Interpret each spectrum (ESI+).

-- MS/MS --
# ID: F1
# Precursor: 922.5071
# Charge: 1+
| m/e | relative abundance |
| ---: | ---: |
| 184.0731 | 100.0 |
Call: No confident match or formula. Elutes at 2.3 min. Energy setting: 30.

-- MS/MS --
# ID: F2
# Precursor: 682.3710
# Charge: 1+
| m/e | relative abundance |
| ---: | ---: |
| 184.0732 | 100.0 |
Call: Unassigned. Elutes at 2.3 min. Energy setting: 30.

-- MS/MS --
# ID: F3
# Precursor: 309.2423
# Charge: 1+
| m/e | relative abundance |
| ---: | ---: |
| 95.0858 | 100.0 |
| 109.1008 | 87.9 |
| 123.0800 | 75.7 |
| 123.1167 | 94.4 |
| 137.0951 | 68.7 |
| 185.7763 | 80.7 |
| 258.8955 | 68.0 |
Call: Ion formula C19H33O3+; adduct and structure open. Estimated probability 0.91. Elutes at 2.3 min. Energy setting: 30.
Chance of each structure for C19H32O3 [M+H]+: 8% CCCCC(CC)CC1(CC)C=C(CC)C(=CC(=O)OC)O1; 4% CCC=CCCCCCCCCCC=C1C(=O)OC(C)C1O; 88% not listed
Fragment ions: 95.0858 C7H11+; 109.1008 C8H13+; 123.0800 C8H11O+; 123.1167 C9H15+; 137.0951 C9H13O+

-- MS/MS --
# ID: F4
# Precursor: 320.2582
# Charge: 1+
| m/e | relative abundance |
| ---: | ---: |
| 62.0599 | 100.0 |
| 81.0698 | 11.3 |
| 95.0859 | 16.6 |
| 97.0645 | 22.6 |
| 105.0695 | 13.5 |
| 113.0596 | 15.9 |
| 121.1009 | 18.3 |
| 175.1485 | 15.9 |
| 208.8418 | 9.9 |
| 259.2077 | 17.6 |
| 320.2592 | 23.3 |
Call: [M+H]+ of NAE 18:4, C20H33NO2 (rule-based lipid annotation). Elutes at 2.3 min. Energy setting: 30.
Fragment ions: 62.0599 C2H8NO+; 81.0698 C6H9+; 95.0859 C7H11+; 97.0645 C6H9O+; 105.0695 C8H9+; 113.0596 C6H9O2+; 121.1009 C9H13+; 175.1485 C13H19+; 320.2592 C20H34NO2+ (precursor)

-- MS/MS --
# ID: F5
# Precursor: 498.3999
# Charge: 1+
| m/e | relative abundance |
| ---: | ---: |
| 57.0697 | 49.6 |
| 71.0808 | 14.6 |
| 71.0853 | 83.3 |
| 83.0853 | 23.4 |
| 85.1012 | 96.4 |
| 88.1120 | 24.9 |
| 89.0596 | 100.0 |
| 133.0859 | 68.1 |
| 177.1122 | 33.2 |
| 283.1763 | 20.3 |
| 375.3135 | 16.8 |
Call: Ion formula C25H56NO8+; adduct and structure open. Class: Organooxygen compounds. Estimated probability 1.00. Elutes at 2.3 min. Energy setting: 30.
Fragment ions: 57.0697 C4H9+; 71.0853 C5H11+; 83.0853 C6H11+; 85.1012 C6H13+; 89.0596 C4H9O2+; 133.0859 C6H13O3+; 177.1122 C8H17O4+

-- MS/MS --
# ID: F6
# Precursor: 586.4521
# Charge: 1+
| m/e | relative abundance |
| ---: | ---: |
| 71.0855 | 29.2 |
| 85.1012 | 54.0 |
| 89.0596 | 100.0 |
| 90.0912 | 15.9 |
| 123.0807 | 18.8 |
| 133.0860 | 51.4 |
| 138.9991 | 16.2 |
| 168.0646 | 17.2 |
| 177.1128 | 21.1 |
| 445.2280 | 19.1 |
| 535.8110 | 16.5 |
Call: C29H64NO10+; most likely C29H60O10 as [M+NH4]+. No structure assigned. Class: Organooxygen compounds. Estimated probability 0.92. Elutes at 2.3 min. Energy setting: 30.
Chance of each structure for C29H60O10 [M+NH4]+: 50% CCCCCCCCCCCOCCOCCOCCOCCOCCOCCOCCOCCOCCO; 50% not listed
Fragment ions: 71.0855 C5H11+; 85.1012 C6H13+; 89.0596 C4H9O2+; 123.0807 C8H11O+; 133.0860 C6H13O3+; 168.0646 C8H10NO3+; 177.1128 C8H17O4+

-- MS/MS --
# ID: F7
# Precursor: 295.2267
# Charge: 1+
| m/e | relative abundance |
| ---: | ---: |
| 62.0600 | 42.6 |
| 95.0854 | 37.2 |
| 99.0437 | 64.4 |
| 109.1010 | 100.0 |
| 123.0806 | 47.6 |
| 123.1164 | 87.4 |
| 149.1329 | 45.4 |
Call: Ion formula C18H31O3+; adduct and structure open. Estimated probability 0.99. Elutes at 2.4 min. Energy setting: 30.
Fragment ions: 95.0854 C7H11+; 99.0437 C5H7O2+; 109.1010 C8H13+; 123.0806 C8H11O+; 123.1164 C9H15+; 149.1329 C11H17+

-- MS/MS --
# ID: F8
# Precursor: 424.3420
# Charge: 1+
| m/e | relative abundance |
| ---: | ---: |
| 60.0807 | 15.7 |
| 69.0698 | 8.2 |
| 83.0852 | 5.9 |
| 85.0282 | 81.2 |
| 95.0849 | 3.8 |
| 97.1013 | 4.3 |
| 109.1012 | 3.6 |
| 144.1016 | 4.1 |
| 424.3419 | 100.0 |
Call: Ion formula C25H46NO4+; adduct and structure open. Class: Fatty Acyls. Estimated probability 1.00. Elutes at 2.4 min. Energy setting: 30.
Fragment ions: 60.0807 C3H10N+; 69.0698 C5H9+; 83.0852 C6H11+; 85.0282 C4H5O2+; 95.0849 C7H11+; 97.1013 C7H13+; 109.1012 C8H13+; 144.1016 C7H14NO2+; 424.3419 C25H46NO4+ (precursor)

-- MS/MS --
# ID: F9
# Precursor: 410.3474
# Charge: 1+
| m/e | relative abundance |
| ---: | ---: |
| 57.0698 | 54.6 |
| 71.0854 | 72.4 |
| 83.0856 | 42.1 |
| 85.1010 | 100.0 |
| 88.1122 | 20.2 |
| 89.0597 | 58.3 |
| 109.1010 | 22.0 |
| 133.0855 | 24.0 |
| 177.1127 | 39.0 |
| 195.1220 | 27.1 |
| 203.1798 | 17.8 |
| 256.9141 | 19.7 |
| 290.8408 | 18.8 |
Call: Ion formula C21H48NO6+; adduct and structure open. Class: Organooxygen compounds. Estimated probability 0.99. Elutes at 2.4 min. Energy setting: 30.
Fragment ions: 57.0698 C4H9+; 71.0854 C5H11+; 83.0856 C6H11+; 85.1010 C6H13+; 109.1010 C8H13+; 195.1220 C8H19O5+; 203.1798 C15H23+

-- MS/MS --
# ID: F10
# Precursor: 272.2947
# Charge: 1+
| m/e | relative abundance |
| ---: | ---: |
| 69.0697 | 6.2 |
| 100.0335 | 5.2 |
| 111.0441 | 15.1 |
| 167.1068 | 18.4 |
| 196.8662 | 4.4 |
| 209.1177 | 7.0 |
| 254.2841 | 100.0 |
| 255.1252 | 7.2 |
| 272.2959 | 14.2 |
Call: C17H38NO+; most likely C17H37NO as [M+H]+. No structure assigned. Estimated probability 0.97. Elutes at 2.4 min. Energy setting: 30.
Fragment ions: 69.0697 C5H9+; 254.2841 C17H36N+ (H2O lost); 272.2959 C17H38NO+ (precursor)

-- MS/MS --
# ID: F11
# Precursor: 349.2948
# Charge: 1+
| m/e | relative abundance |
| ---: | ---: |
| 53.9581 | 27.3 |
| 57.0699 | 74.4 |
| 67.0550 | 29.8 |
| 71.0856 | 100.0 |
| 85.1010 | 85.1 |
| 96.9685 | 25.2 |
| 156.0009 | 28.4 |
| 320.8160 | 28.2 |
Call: Ion formula C19H41O5+; adduct and structure open. Estimated probability 0.98. Elutes at 2.5 min. Energy setting: 30.
Fragment ions: 57.0699 C4H9+; 67.0550 C5H7+; 71.0856 C5H11+; 85.1010 C6H13+

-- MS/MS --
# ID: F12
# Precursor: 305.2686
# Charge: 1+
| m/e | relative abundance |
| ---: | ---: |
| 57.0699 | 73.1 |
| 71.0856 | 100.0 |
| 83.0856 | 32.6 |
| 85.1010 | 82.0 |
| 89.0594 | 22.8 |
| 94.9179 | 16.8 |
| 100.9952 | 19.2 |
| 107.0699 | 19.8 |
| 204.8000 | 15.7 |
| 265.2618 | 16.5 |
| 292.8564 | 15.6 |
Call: C17H37O4+; most likely C17H36O4 as [M+H]+. No structure assigned. Class: Organooxygen compounds. Estimated probability 0.97. Elutes at 2.5 min. Energy setting: 30.
Chance of each structure for C17H36O4 [M+H]+: 17% 2-[2-(2-undecoxyethoxy)ethoxy]ethanol, CCCCCCCCCCCOCCOCCOCCO; 13% 2-[2-[2-(8-methyldecoxy)ethoxy]ethoxy]ethanol, CCC(C)CCCCCCCOCCOCCOCCO; 70% not listed
Fragment ions: 57.0699 C4H9+; 71.0856 C5H11+; 83.0856 C6H11+; 85.1010 C6H13+; 107.0699 C4H11O3+

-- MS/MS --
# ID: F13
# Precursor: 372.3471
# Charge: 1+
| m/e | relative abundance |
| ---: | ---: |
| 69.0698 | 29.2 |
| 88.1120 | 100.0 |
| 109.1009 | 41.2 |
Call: Ion formula C22H46NO3+; adduct and structure open. Estimated probability 0.95. Elutes at 2.5 min. Energy setting: 30.
Fragment ions: 69.0698 C5H9+; 88.1120 C5H14N+; 109.1009 C8H13+

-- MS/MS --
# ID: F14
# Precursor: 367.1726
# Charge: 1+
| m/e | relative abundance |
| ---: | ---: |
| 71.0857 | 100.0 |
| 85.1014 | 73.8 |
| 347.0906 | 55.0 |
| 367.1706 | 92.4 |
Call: Ion formula C17H28NaO7+; adduct and structure open. This ion alone may not settle the call. Estimated probability 0.95. Elutes at 2.5 min. Energy setting: 30.
Fragment ions: 71.0857 C5H11+; 85.1014 C6H13+; 367.1706 C17H28NaO7+ (precursor)

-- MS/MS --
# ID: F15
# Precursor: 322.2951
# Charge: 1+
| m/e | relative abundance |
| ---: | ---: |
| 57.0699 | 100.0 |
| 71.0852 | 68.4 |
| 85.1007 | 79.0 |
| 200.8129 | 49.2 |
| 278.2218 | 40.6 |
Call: Ion formula C17H40NO4+; adduct and structure open. This ion alone may not settle the call. Estimated probability 0.95. Elutes at 2.5 min. Energy setting: 30.
Fragment ions: 57.0699 C4H9+; 71.0852 C5H11+; 85.1007 C6H13+

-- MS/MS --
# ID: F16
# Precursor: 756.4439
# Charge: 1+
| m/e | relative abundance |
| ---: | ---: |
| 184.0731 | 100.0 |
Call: Unassigned. Elutes at 2.6 min. Energy setting: 30.

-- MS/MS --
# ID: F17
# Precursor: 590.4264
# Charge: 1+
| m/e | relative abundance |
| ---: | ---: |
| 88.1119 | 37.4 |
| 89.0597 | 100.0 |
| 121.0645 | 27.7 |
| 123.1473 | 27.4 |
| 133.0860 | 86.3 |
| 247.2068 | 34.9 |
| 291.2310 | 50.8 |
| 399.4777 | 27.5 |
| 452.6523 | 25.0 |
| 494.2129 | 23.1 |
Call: Ion formula C31H60NO9+; adduct and structure open. Class: Phenol ethers. Estimated probability 0.98. Elutes at 2.6 min. Energy setting: 30.
Fragment ions: 121.0645 C8H9O+; 291.2310 C19H31O2+

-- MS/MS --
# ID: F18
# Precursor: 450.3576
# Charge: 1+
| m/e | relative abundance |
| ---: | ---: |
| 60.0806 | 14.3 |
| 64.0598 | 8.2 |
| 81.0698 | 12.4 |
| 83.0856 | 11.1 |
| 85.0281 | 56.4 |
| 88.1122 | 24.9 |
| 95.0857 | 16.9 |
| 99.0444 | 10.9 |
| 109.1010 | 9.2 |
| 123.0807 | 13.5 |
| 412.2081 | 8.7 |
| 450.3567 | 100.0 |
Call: Ion formula C27H48NO4+; adduct and structure open. Class: Fatty Acyls. Estimated probability 0.99. Elutes at 2.6 min. Energy setting: 30.
Fragment ions: 60.0806 C3H10N+; 81.0698 C6H9+; 83.0856 C6H11+; 85.0281 C4H5O2+; 88.1122 C5H14N+; 95.0857 C7H11+; 99.0444 C5H7O2+; 109.1010 C8H13+; 123.0807 C8H11O+; 450.3567 C27H48NO4+ (precursor)

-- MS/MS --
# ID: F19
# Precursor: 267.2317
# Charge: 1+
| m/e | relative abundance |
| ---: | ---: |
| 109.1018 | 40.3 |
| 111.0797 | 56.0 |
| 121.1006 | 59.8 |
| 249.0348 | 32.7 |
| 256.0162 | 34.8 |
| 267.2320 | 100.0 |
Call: Ion formula C17H31O2+; adduct and structure open. Estimated probability 0.98. Elutes at 2.7 min. Energy setting: 30.
Chance of each structure for C17H30O2 [M+H]+: 9% 7,9,11-trimethyl-3-pentyl-2,4-dioxaspiro[5.5]undec-9-ene, CCCCCC1OCC2(CO1)C(C)C=C(C)CC2C; 4% 12-(6-oxabicyclo[3.1.0]hexan-2-yl)dodecan-2-one, CC(=O)CCCCCCCCCCC1CCC2OC12; 87% not listed
Fragment ions: 109.1018 C8H13+; 111.0797 C7H11O+; 121.1006 C9H13+; 267.2320 C17H31O2+ (precursor)

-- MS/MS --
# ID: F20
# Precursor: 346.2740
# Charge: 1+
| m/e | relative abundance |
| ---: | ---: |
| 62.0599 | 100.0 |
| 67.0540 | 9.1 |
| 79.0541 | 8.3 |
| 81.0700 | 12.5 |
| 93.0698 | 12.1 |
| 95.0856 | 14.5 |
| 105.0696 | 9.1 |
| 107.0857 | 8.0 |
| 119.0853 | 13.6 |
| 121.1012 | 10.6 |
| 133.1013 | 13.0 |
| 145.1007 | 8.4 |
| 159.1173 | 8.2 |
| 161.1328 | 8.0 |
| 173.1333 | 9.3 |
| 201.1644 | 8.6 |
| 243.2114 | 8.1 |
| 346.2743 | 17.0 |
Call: [M+H]+ of NAE 20:5, C22H35NO2 (rule-based lipid annotation). Elutes at 2.8 min. Energy setting: 30.
Fragment ions: 62.0599 C2H8NO+; 67.0540 C5H7+; 79.0541 C6H7+; 81.0700 C6H9+; 93.0698 C7H9+; 95.0856 C7H11+; 105.0696 C8H9+; 107.0857 C8H11+; 119.0853 C9H11+; 121.1012 C9H13+; 133.1013 C10H13+; 145.1007 C11H13+; 159.1173 C12H15+; 161.1328 C12H17+; 346.2743 C22H36NO2+ (precursor)

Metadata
Organism: Caenorhabditis elegans
Instrument: Thermo Orbitrap ID-X Tribrid
Sample: time: day 1 adult; medium: NGM plates with OP50, 51 mM NaCl; genotype: wild type; method: positive mode lipidomics, C18; material: whole worms (day 1 adults); chromatography: Reversed phase; Thermo Accucore Vanquish C18+ UHPLC (100 x 2.1mm, 1.5um)
Dataset: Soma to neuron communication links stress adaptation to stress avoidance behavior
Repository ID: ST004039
